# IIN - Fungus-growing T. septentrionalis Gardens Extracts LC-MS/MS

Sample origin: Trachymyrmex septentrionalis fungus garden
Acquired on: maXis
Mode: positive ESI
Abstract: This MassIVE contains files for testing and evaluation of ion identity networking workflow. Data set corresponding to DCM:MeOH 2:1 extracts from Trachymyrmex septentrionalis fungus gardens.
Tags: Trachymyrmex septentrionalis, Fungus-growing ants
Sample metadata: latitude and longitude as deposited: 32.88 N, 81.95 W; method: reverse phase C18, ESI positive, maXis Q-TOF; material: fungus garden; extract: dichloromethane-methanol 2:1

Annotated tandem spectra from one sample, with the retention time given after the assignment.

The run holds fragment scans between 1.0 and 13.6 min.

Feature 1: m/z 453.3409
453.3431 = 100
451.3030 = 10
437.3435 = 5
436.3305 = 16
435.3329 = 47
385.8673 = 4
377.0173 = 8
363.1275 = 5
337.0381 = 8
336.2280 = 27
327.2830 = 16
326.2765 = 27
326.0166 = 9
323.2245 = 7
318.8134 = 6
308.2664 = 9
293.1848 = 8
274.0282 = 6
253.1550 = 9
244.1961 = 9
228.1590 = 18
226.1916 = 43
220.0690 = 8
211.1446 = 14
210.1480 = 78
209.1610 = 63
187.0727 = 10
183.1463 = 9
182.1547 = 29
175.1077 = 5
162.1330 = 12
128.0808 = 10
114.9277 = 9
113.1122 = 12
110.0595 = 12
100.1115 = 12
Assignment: Composition C24H45N4O4+; not identified further. Class: Lactams. Estimated probability 0.99. It comes off at 3.2 min.
Peak formulas, by exact mass: 100.1115 C6H14N+; 110.0595 C6H8NO+; 128.0808 C5H10N3O+; 175.1077 C7H15N2O3+; 182.1547 C11H20NO+; 187.0727 C7H11N2O4+; 209.1610 C7H21N4O3+; 210.1480 C12H20NO2+; 211.1446 C11H19N2O2+; 226.1916 C12H24N3O+; 228.1590 C12H22NO3+; 253.1550 C13H21N2O3+; 293.1848 C16H25N2O3+; 336.2280 C18H30N3O3+; 435.3329 C24H43N4O3+ loss of H2O; 453.3431 precursor

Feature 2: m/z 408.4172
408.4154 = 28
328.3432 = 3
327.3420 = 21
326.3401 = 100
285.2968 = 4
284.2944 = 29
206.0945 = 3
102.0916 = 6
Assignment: Ion C27H54NO+, likely [M+H]+ of C27H53NO; structure open. Class: Fatty Acyls. Estimated probability 0.96. It comes off at 9.6 min.
Peak formulas, by exact mass: 102.0916 C5H12NO+; 284.2944 C18H38NO+; 326.3401 C21H44NO+ loss of C6H10; 408.4154 precursor

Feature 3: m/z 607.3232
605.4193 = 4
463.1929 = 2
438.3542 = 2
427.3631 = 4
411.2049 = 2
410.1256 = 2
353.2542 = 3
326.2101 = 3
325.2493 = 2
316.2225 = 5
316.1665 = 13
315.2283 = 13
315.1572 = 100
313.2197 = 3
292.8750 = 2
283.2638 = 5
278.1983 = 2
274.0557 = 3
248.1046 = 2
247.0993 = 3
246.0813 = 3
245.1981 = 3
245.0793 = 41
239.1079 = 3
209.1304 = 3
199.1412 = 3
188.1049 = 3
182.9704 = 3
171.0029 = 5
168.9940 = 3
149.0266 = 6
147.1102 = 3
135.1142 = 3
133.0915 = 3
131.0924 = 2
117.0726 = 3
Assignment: Composition C34H48NaO8+; not identified further. Class: Benzene and substituted derivatives. Estimated probability 0.97. It comes off at 6.7 min.
Peak formulas, by exact mass: 283.2638 C18H35O2+; 315.2283 C19H32NaO2+

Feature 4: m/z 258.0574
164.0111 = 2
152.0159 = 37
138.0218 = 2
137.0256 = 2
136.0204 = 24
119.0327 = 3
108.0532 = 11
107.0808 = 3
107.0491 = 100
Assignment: Ion C14H12NO2S+, likely [M+H]+ of C14H11NO2S; structure open. Class: Benzothiazoles. Estimated probability 0.95. It comes off at 4.9 min.
Possible structures for C14H11NO2S [M+H]+ (probability): O=c1sc2ccccc2n1Cc1ccc(O)cc1 (in silico): 0.17; something else: 0.83
Peak formulas, by exact mass: 107.0491 C7H7O+; 136.0204 C7H6NS+; 152.0159 C7H6NOS+

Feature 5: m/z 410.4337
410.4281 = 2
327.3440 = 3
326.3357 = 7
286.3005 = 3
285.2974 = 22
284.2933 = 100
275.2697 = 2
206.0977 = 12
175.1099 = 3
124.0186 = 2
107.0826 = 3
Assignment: Ion C27H56NO+, likely [M+H]+ of C27H55NO; structure open. Class: Fatty Acyls. Estimated probability 0.95. It comes off at 9.6 min.
Possible structures for C27H55NO [M+H]+ (probability): N-nonyloctadecanamide, CCCCCCCCCCCCCCCCCC(=O)NCCCCCCCCC: 0.13; N-(7-methyloctyl)octadecanamide, CCCCCCCCCCCCCCCCCC(=O)NCCCCCCC(C)C: 0.04; something else: 0.83
Peak formulas, by exact mass: 284.2933 C18H38NO+

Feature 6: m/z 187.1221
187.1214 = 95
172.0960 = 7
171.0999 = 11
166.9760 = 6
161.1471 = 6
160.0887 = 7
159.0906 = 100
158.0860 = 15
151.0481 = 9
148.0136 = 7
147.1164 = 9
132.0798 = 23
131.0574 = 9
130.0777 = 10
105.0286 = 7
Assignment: Ion C12H15N2+, likely [M+H]+ of C12H14N2; structure open. Estimated probability 0.92. It comes off at 4.9 min.
Possible structures for C12H14N2 [M+H]+ (probability): C1=CCc2nc3c(nc2C1)CCCC3 (in silico): 0.11; something else: 0.89
Peak formulas, by exact mass: 132.0798 C9H10N+ loss of C3H5N; 147.1164 C11H15+ loss of CN2; 159.0906 C10H11N2+ loss of C2H4; 187.1214 precursor

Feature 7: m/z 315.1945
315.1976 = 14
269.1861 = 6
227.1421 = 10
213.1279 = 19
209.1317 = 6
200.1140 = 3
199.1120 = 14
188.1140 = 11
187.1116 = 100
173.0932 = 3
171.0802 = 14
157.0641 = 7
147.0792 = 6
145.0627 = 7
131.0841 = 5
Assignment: [M+H]+ of 1,4a-dimethyl-9-oxo-7-propan-2-yl-3,4,10,10a-tetrahydro-2H-phenanthrene-1-carboxylic acid (C20H26O3); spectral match. CC(C)c1ccc2c(c1)C(=O)CC1C(C)(C(=O)O)CCCC21C. Belongs to Lipids and lipid-like molecules / Prenol lipids. It comes off at 5.8 min.
Peak formulas, by exact mass: 131.0841 C10H11+; 147.0792 C10H11O+; 157.0641 C11H9O+; 171.0802 C12H11O+; 187.1116 C13H15O+; 199.1120 C14H15O+; 209.1317 C16H17+; 213.1279 C15H17O+; 227.1421 C16H19O+ loss of C4H8O2; 315.1976 precursor

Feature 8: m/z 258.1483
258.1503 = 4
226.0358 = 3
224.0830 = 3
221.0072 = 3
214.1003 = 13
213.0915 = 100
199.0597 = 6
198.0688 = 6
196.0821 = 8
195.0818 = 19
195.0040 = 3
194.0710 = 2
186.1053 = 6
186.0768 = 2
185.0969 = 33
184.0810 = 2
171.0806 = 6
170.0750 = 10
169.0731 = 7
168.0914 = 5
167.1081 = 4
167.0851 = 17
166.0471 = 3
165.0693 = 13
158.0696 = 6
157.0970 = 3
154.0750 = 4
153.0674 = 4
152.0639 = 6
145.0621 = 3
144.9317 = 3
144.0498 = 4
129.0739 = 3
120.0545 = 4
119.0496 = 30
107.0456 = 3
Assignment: Composition C16H20NO2+; not identified further. Estimated probability 1.00. It comes off at 3.0 min.
Peak formulas, by exact mass: 119.0496 C8H7O+; 165.0693 C13H9+ loss of C3H11NO2; 167.0851 C13H11+ loss of C3H9NO2; 171.0806 C12H11O+ loss of C4H9NO; 185.0969 C13H13O+ loss of C3H7NO; 195.0818 C14H11O+ loss of C2H9NO; 213.0915 C14H13O2+ loss of C2H7N; 258.1503 precursor

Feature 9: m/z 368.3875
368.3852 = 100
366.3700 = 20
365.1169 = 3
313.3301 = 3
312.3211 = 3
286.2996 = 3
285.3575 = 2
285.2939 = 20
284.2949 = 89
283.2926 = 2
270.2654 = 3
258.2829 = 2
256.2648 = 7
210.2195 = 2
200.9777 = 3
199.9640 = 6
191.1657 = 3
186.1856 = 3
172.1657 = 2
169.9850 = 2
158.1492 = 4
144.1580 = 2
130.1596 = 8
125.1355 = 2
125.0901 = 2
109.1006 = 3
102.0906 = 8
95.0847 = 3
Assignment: Ion C24H50NO+, likely [M+H]+ of C24H49NO; structure open. Estimated probability 0.93. It comes off at 9.5 min.
Possible structures for C24H49NO [M+H]+ (probability): N-hexyloctadecanamide, CCCCCCCCCCCCCCCCCC(=O)NCCCCCC: 0.20; something else: 0.80
Peak formulas, by exact mass: 102.0906 C5H12NO+; 130.1596 C8H20N+; 256.2648 C16H34NO+; 284.2949 C18H38NO+ loss of C6H12; 368.3852 precursor

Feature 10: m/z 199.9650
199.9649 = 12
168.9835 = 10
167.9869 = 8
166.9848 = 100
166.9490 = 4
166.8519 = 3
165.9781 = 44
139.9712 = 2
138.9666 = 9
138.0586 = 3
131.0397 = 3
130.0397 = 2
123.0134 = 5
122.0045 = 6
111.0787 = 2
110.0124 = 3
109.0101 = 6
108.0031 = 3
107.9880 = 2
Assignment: Ion C7H6NS3+, likely [M+H]+ of C7H5NS3; structure open. Estimated probability 0.97. It comes off at 8.7 min.
Possible structures for C7H5NS3 [M+H]+ (probability): 2-(disulfanyl)-1,3-benzothiazole, SSc1nc2ccccc2s1: 0.30; something else: 0.70
Peak formulas, by exact mass: 109.0101 C6H5S+ loss of CHNS2; 122.0045 C6H4NS+ loss of CH2S2; 165.9781 C7H4NS2+ loss of H2S; 199.9649 precursor

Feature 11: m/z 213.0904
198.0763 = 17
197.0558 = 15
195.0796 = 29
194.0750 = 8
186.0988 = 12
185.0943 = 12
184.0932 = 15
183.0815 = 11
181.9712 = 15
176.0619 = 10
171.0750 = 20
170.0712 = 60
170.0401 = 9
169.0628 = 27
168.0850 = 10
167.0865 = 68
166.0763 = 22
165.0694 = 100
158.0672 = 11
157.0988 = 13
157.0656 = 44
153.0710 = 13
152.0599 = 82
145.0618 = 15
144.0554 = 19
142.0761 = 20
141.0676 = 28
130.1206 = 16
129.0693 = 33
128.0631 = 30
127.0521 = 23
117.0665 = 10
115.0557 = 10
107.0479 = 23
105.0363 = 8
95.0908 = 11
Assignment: Composition C14H13O2+; not identified further. Estimated probability 1.00. It comes off at 3.6 min.
Peak formulas, by exact mass: 107.0479 C7H7O+; 129.0693 C10H9+ loss of C4H4O2; 153.0710 C12H9+ loss of C2H4O2; 157.0656 C11H9O+ loss of C3H4O; 165.0694 C13H9+ loss of CH4O2; 167.0865 C13H11+ loss of CH2O2; 183.0815 C13H11O+ loss of CH2O; 195.0796 C14H11O+ loss of H2O

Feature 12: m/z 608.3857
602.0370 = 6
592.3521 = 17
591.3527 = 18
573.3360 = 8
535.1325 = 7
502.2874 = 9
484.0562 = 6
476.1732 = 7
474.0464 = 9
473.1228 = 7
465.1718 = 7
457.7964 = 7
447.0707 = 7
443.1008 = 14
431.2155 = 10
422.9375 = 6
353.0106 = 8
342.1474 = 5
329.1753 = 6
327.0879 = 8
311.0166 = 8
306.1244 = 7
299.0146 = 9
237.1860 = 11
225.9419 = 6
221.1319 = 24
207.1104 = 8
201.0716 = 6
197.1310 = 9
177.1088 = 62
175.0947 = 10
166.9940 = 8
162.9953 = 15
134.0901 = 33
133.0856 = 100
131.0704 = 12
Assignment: [M+NH4]+ of C26H54O14: HO-PEG13-OH, OCCOCCOCCOCCOCCOCCOCCOCCOCCOCCOCCOCCOCCO. Class: Organooxygen compounds. Estimated probability 1.00. It comes off at 3.2 min.
Possible structures for C26H54O14 [M+NH4]+ (probability): HO-PEG13-OH, OCCOCCOCCOCCOCCOCCOCCOCCOCCOCCOCCOCCOCCO: 1.00; something else: 0.00
Peak formulas, by exact mass: 131.0704 C6H11O3+; 133.0856 C6H13O3+ from *CCOCCOCCO; 197.1310 C15H17+; 221.1319 C17H17+; 237.1860 C15H25O2+; 329.1753 C20H25O4+; 592.3521 C25H54NO14+ loss of CH4

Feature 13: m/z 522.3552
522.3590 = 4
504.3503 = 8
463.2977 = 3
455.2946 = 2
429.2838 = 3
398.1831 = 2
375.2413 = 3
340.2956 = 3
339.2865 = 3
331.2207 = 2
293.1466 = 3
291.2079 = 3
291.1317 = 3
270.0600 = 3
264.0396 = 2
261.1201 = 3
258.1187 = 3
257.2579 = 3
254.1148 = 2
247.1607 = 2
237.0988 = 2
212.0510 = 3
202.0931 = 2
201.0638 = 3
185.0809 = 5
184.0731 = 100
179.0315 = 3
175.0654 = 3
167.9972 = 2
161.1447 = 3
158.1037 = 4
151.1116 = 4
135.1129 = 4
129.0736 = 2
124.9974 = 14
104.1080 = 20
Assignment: Level 3: LPC 18:1 | C26H52NO7P | [M+H]+. It comes off at 6.2 min.
Peak formulas, by exact mass: 104.1080 C5H14NO+; 184.0731 C5H15NO4P+; 185.0809 C9H13O4+; 522.3590 precursor

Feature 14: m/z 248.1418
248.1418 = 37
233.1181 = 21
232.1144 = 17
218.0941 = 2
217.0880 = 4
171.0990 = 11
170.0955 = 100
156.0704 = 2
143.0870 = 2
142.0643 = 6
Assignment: Ion C18H18N+, likely [M+H]+ of C18H17N; structure open. Estimated probability 0.95. It comes off at 4.5 min.
Peak formulas, by exact mass: 142.0643 C10H8N+; 170.0955 C12H12N+ loss of C6H6; 248.1418 precursor

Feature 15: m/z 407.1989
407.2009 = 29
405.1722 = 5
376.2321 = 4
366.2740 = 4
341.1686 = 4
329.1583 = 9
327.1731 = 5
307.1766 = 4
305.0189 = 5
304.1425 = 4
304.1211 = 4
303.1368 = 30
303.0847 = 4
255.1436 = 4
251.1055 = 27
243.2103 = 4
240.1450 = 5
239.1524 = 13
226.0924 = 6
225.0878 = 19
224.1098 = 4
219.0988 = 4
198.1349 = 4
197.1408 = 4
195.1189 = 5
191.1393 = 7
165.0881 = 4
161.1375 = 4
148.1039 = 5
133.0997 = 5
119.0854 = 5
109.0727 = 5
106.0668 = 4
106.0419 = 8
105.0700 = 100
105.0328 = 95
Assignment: Ion C29H27O2+, likely [M+H]+ of C29H26O2; structure open. Class: Benzene and substituted derivatives. Estimated probability 0.92. It comes off at 6.8 min.
Peak formulas, by exact mass: 105.0328 C7H5O+; 105.0700 C8H9+; 119.0854 C9H11+; 133.0997 C10H13+; 251.1055 C17H15O2+; 303.1368 C21H19O2+; 327.1731 C24H23O+ loss of C5H4O; 407.2009 precursor
